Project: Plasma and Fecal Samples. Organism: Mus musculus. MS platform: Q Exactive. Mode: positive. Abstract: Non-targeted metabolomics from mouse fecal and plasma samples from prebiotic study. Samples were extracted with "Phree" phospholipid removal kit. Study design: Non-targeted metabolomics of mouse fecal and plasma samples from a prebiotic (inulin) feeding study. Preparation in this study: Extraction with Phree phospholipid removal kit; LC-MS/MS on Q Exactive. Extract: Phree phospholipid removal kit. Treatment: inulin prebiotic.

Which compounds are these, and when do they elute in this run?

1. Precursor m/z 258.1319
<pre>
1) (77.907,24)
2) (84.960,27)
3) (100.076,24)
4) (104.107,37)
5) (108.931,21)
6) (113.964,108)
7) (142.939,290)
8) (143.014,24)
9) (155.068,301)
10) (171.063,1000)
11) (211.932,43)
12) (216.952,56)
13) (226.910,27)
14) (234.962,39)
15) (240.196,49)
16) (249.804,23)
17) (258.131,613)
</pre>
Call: Ion C10H21NNaO5+, likely [M+Na]+ of C10H21NO5; structure open. Another ion of the same compound would help confirm this. Estimated probability 0.92. RT 0.3 min.
Annotated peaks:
155.068 C6H12NaO3+
171.063 C6H12NaO4+ (C4H9NO lost)
258.131 precursor

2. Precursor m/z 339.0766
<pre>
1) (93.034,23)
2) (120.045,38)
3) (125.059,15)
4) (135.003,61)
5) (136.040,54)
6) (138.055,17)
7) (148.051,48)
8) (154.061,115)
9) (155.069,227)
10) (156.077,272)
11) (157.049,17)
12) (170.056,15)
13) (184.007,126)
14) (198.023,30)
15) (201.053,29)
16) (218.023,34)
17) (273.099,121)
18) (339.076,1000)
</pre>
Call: Ion C13H15N4O5S+, likely [M+H]+ of C13H14N4O5S; structure open. Likely class: Benzene and substituted derivatives. Estimated probability 1.00. RT 5.0 min.
Chance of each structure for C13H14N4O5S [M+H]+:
COc1cc(NS(=O)(=O)c2ccc(NC=O)cc2)nc(OC)n1 49%
COc1cc(OC)nc(NS(=O)(=O)c2ccc(NC=O)cc2)n1 (in silico) 6%
not listed 45%
Annotated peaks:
93.034 C6H5O+
120.045 C7H6NO+
135.003 C2H3N2O5+
136.040 C7H6NO2+
138.055 C7H8NO2+
148.051 C7H6N3O+
154.061 C6H8N3O2+
155.069 C6H9N3O2+•
156.077 C6H10N3O2+
170.056 C6H8N3O3+
184.007 C7H6NO3S+
198.023 C8H8NO3S+
201.053 C10H7N3O2+•
273.099 C13H13N4O3+ (H2O2S lost)
339.076 precursor

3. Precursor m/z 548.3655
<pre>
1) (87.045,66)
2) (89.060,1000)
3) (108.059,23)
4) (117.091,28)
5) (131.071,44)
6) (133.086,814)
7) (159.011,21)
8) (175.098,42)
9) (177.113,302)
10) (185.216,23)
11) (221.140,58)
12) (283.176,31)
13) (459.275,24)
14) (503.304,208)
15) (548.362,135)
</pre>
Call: Ion C24H54NO12+, likely [M+NH4]+ of C24H50O12; structure open. Likely class: Organooxygen compounds. Estimated probability 0.94. RT 3.9 min.
Chance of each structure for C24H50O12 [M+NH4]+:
CCOCCOCCOCCOCCOCCOCCOCCOCCOCCOCCOCCO (in silico) 13%
not listed 87%
Annotated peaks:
87.045 C4H7O2+
89.060 C4H9O2+
131.071 C6H11O3+
133.086 C6H13O3+
177.113 C8H17O4+
221.140 C10H21O5+
548.362 precursor

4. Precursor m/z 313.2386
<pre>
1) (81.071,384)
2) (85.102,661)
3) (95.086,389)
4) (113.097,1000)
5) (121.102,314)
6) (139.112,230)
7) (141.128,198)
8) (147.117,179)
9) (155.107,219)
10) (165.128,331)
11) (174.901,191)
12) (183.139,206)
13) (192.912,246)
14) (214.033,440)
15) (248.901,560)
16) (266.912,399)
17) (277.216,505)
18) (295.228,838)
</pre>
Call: The ion is C18H33O4+. Estimated probability 0.99. RT 6.9 min.
Annotated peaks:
81.071 C6H9+
85.102 C6H13+
95.086 C7H11+
113.097 C7H13O+
121.102 C9H13+
139.112 C9H15O+
141.128 C9H17O+
147.117 C11H15+
155.107 C9H15O2+
165.128 C11H17O+
183.139 C11H19O2+
295.228 C18H31O3+ (H2O lost)

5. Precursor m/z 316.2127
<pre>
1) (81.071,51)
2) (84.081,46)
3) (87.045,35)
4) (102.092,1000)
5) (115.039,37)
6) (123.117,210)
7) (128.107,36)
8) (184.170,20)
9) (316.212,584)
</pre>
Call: Ion C16H30NO5+, likely [M+H]+ of C16H29NO5; structure open. Estimated probability 0.90. RT 3.0 min.
Chance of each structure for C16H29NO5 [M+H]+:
COC(=O)CCC(=O)OCCN1C(C)(C)CC(O)CC1(C)C 11%
CC1(C)CC(OC(=O)CCCC(=O)O)CC(C)(C)N1CCO (in silico) 3%
COC(=O)CCC(=O)OC1CC(C)(C)N(CCO)C(C)(C)C1 (in silico) 3%
not listed 83%
Annotated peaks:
81.071 C6H9+
84.081 C5H10N+
102.092 C5H12NO+
123.117 C9H15+
316.212 precursor

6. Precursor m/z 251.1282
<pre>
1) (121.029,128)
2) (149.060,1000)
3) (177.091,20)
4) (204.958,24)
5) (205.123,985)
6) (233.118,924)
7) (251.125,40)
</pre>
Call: Ion C14H19O4+, likely [M+H]+ of C14H18O4; structure open. Likely class: Organooxygen compounds. Estimated probability 1.00. RT 6.7 min.
Chance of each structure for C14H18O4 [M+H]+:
5-(4-ethoxyphenyl)-3-methyl-5-oxopentanoic acid, CCOc1ccc(C(=O)CC(C)CC(=O)O)cc1 22%
6-(4-ethoxyphenyl)-6-oxohexanoic acid, CCOc1ccc(C(=O)CCCCC(=O)O)cc1 17%
not listed 61%
Annotated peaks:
121.029 C7H5O2+
149.060 C9H9O2+
205.123 C13H17O2+ (CH2O2 lost)
233.118 C14H17O3+ (H2O lost)

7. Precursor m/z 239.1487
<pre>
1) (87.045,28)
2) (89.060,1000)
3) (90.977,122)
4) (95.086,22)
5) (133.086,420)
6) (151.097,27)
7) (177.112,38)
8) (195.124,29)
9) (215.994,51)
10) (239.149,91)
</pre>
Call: The ion is C10H23O6+. Possibly formed in the source. Estimated probability 1.00. RT 2.4 min.
Annotated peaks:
89.060 C4H9O2+
133.086 C6H13O3+
239.149 precursor

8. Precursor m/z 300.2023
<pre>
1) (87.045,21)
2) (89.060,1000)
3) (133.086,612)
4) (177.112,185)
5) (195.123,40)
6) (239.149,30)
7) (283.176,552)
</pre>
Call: Hexaethylene glycol, OCCOCCOCCOCCOCCOCCO; C12H26O7, [M+NH4]+. No standard was run. Estimated probability 0.95. RT 2.8 min.
Chance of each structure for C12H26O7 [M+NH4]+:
Hexaethylene glycol, OCCOCCOCCOCCOCCOCCO 95%
not listed 5%
Annotated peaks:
89.060 C4H9O2+ (*CCOCCO)
133.086 C6H13O3+ (*CCOCCOCCO)
283.176 C12H27O7+ (NH3 lost)

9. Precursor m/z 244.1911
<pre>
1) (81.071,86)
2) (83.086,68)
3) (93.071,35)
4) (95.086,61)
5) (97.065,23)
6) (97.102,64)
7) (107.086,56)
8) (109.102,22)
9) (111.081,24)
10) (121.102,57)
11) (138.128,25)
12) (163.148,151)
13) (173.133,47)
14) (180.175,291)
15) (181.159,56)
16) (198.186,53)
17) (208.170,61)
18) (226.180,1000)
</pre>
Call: Ion C13H26NO3+, likely [M+H]+ of C13H25NO3; structure open. Likely class: Fatty Acyls. Estimated probability 0.99. RT 6.3 min.
Chance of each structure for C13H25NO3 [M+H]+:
13-amino-13-oxotridecanoic acid, NC(=O)CCCCCCCCCCCC(=O)O (in silico) 21%
not listed 79%
Annotated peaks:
81.071 C6H9+
83.086 C6H11+
95.086 C7H11+
97.102 C7H13+
107.086 C8H11+
121.102 C9H13+
163.148 C12H19+ (CH7NO3 lost)
173.133 C13H17+ (H9NO3 lost)
180.175 C12H22N+ (CH2O2 + H2O lost)
181.159 C12H21O+ (CH5NO2 lost)
198.186 C12H24NO+ (CH2O2 lost)
208.170 C13H22NO+ (2 H2O lost)
226.180 C13H24NO2+ (H2O lost)

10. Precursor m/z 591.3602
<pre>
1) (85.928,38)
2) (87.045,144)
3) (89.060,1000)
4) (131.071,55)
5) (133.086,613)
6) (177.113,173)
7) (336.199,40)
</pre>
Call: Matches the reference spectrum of HO-PEG13-OH. Formula C26H54O14, ion [M+H]+, structure OCCOCCOCCOCCOCCOCCOCCOCCOCCOCCOCCOCCOCCO. RT 4.2 min.
Annotated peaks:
87.045 C4H7O2+
89.060 C4H9O2+ (*CCOCCO)
131.071 C6H11O3+
133.086 C6H13O3+ (*CCOCCOCCO)
177.113 C8H17O4+ (*CCOCCOCCOCCO)

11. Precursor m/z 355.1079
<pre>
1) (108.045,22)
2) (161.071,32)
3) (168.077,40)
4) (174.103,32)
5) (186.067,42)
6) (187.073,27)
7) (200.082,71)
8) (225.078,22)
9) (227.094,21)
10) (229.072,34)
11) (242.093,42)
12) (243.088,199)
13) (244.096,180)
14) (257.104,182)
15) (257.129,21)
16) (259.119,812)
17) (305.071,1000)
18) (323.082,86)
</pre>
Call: Ion C14H19N4O5S+, likely [M+H]+ of C14H18N4O5S; structure open. Estimated probability 0.96. RT 5.9 min.
Annotated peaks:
168.077 C7H10N3O2+
186.067 C10H8N3O+
200.082 C11H10N3O+
242.093 C13H12N3O2+
243.088 C12H11N4O2+
244.096 C12H12N4O2+•
257.104 C13H13N4O2+ (CH6O3S lost)
259.119 C13H15N4O2+ (CH4O3S lost)
305.071 C13H13N4O3S+ (CH6O2 lost)
323.082 C13H15N4O4S+ (CH4O lost)

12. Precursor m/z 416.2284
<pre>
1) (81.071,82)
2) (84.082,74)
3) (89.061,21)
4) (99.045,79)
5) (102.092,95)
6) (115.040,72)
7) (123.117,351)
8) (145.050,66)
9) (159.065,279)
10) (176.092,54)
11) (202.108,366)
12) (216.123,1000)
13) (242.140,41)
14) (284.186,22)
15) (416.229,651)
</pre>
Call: Ion C20H34NO8+, likely [M+H]+ of C20H33NO8; structure open. Estimated probability 0.95. RT 3.6 min.
Annotated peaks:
81.071 C6H9+
84.082 C5H10N+
99.045 C5H7O2+
102.092 C5H12NO+
115.040 C5H7O3+
123.117 C9H15+
145.050 C6H9O4+
159.065 C7H11O4+
176.092 C7H14NO4+
202.108 C9H16NO4+
216.123 C10H18NO4+
242.140 C12H20NO4+
416.229 precursor
